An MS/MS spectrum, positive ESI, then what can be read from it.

Scan(spectrum_id="S1", precursor_mz=439.0687, z="1+", mz=np.array([135.0439,145.0282,163.0388]), intensity=np.array([10,10,100]), assignment=["C8H7O2+","C9H5O2+","C9H7O3+"])
Annotation: Precursor ion composition C19H19O10S+; no structure assigned.
